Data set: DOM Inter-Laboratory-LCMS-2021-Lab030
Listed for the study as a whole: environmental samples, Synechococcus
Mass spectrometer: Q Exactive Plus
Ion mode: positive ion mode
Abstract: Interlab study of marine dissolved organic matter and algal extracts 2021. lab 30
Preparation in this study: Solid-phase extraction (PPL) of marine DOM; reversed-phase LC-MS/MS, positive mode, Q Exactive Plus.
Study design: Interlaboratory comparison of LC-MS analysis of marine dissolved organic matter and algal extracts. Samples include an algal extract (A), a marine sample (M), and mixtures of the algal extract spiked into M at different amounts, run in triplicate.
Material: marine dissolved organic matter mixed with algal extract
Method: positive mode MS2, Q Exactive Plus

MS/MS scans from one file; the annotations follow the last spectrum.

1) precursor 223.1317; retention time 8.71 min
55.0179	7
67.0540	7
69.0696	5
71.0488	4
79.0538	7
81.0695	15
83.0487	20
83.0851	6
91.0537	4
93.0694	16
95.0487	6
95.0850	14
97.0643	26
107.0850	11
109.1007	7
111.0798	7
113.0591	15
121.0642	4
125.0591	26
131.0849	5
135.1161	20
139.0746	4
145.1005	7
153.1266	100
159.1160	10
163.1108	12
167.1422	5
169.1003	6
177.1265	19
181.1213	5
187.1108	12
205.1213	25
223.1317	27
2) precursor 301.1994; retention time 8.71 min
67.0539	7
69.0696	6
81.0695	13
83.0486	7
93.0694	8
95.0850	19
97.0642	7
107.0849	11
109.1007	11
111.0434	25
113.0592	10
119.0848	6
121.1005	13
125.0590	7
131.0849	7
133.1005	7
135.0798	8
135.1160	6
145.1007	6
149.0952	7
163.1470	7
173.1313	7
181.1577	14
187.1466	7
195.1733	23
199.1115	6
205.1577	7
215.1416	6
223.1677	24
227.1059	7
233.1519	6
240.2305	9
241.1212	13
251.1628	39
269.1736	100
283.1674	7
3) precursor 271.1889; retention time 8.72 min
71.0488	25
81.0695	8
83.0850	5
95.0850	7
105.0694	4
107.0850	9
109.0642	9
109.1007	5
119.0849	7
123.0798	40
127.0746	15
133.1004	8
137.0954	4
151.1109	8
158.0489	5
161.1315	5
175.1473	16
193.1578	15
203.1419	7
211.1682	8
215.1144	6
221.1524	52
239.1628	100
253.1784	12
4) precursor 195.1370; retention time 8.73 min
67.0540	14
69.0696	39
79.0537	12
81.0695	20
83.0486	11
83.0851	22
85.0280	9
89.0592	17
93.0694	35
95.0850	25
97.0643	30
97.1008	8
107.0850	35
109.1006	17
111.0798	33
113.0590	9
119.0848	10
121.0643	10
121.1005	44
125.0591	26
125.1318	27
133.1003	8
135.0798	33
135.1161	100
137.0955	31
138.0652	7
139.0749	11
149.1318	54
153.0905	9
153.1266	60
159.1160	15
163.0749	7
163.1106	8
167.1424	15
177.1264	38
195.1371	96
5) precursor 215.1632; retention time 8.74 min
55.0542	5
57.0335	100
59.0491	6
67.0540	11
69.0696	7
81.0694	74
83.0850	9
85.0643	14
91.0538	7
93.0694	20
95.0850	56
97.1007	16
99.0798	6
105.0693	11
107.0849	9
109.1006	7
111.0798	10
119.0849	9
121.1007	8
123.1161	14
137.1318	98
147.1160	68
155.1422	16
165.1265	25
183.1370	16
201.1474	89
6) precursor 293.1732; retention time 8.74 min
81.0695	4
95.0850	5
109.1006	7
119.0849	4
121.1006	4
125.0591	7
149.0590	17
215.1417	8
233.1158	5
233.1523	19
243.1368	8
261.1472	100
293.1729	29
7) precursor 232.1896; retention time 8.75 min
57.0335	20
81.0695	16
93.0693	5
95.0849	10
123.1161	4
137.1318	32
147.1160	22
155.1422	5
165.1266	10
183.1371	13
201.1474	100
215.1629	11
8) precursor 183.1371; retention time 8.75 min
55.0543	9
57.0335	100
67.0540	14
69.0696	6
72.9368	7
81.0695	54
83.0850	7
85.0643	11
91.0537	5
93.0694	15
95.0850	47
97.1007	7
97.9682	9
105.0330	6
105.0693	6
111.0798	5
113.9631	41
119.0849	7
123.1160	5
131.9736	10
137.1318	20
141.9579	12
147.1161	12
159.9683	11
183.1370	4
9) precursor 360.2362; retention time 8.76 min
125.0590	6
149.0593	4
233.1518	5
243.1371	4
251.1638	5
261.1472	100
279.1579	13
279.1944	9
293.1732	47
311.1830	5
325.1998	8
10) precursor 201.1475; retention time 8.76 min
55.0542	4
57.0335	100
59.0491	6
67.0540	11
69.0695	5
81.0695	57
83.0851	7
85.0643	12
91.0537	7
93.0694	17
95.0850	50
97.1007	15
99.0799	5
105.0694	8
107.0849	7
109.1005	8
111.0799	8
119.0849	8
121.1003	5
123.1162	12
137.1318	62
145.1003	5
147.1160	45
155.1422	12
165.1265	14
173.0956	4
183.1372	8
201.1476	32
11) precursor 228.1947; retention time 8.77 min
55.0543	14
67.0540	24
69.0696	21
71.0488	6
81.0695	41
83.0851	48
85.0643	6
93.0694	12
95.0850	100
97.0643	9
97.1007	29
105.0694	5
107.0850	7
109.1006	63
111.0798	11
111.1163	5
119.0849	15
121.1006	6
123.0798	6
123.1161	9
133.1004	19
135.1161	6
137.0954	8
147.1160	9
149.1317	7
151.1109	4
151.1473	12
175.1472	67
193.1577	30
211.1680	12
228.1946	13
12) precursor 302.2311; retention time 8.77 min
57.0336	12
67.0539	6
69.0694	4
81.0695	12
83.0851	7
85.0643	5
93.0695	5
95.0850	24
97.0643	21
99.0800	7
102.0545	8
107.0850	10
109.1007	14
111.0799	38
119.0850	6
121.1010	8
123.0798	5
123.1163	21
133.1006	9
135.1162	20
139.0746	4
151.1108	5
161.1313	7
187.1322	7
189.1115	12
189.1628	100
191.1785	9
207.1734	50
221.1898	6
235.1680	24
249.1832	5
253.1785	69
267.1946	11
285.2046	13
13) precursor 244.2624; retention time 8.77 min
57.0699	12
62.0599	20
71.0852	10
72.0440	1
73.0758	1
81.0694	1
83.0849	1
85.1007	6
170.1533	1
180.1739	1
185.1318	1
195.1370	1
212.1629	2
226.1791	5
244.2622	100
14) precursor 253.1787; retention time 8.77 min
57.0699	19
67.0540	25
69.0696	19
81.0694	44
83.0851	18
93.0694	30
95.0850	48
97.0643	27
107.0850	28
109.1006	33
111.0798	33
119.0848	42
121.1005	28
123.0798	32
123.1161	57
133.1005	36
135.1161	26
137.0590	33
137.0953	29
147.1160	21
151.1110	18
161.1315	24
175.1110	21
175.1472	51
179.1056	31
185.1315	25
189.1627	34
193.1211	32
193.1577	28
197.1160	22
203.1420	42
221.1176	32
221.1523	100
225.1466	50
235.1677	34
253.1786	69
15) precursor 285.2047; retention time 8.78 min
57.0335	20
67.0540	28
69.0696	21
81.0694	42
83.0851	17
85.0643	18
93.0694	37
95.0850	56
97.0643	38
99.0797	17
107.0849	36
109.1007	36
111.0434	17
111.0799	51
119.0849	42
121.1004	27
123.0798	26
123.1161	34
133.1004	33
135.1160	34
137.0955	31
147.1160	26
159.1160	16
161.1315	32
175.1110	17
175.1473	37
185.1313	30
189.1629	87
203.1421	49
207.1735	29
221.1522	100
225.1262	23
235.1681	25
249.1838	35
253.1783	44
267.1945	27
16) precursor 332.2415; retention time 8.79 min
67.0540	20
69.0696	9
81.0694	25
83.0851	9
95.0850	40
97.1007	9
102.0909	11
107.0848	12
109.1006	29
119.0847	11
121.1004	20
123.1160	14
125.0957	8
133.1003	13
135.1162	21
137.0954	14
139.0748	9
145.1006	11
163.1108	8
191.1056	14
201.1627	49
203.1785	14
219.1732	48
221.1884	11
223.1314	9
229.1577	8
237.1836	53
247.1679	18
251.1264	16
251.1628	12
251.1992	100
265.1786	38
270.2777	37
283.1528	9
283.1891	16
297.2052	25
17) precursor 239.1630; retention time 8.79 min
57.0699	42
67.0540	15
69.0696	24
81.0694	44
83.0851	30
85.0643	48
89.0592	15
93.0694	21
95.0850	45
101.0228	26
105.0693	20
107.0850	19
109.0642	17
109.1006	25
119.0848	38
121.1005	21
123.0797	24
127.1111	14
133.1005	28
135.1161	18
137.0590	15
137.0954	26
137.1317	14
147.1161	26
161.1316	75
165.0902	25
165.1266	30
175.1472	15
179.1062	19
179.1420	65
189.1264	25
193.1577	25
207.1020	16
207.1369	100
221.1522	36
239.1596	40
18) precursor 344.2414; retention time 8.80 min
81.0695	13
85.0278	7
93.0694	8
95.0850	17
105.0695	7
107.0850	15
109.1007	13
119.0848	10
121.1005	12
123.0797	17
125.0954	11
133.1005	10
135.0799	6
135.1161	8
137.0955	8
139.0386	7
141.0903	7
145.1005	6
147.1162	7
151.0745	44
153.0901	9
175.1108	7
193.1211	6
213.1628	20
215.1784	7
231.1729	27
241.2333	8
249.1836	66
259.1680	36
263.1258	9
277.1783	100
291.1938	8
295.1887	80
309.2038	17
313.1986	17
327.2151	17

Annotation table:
1 (223.1317): Ion formula C13H19O3+; adduct and structure open.
2 (301.1994): C16H29O5+; most likely C16H28O5 as [M+H]+. No structure assigned.
3 (271.1889): C15H27O4+; most likely C15H26O4 as [M+H]+. No structure assigned.
4 (195.1370): Ion formula C12H19O2+; adduct and structure open.
5 (215.1632): C12H23O3+; most likely C12H22O3 as [M+H]+. No structure assigned.
6 (293.1732): Ion formula C17H25O4+; adduct and structure open.
7 (232.1896): Ion formula C12H26NO3+; adduct and structure open. Likely class: Fatty Acyls.
8 (183.1371): Ion formula C11H19O2+; adduct and structure open. Possibly formed in the source. Co-elutes with 5, which gives this ion as a fragment: possibly formed in the source.
9 (360.2362): C18H34NO6+; most likely C18H30O6 as [M+NH4]+. No structure assigned.
10 (201.1475): Ion formula C11H21O3+; adduct and structure open. Possibly formed in the source.
11 (228.1947): Ion formula C13H26NO2+; adduct and structure open. Likely class: Fatty Acyls.
12 (302.2311): Ion formula C16H32NO4+; adduct and structure open.
13 (244.2624): C15H34NO+; most likely C15H33NO as [M+H]+. No structure assigned.
Candidates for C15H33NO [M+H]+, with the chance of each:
15% 2-(tridecan-2-ylamino)ethanol, CCCCCCCCCCCC(C)NCCO
85% something else
14 (253.1787): Level 3: related to the [M+H]+ ion of Methyl jasmonate, CCC=CCC1C(=O)CCC1CC(=O)OC, with +C2H4 (+28.0313 Da). Formula C15H24O3, [M+H]+. The formula is firmer than the structure. Possibly an in-source product of 12.
15 (285.2047): C16H29O4+; most likely C16H28O4 as [M+H]+. No structure assigned.
16 (332.2415): C17H34NO5+; most likely C17H30O5 as [M+NH4]+. No structure assigned.
17 (239.1630): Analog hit: Methyl jasmonate | CCC=CCC1C(=O)CCC1CC(=O)OC | [M+H]+ | delta +14.0157 | +CH2. Ion C14H23O3+, neutral C14H22O3. The formula is firmer than the structure.
18 (344.2414): Ion formula C18H34NO5+; adduct and structure open.
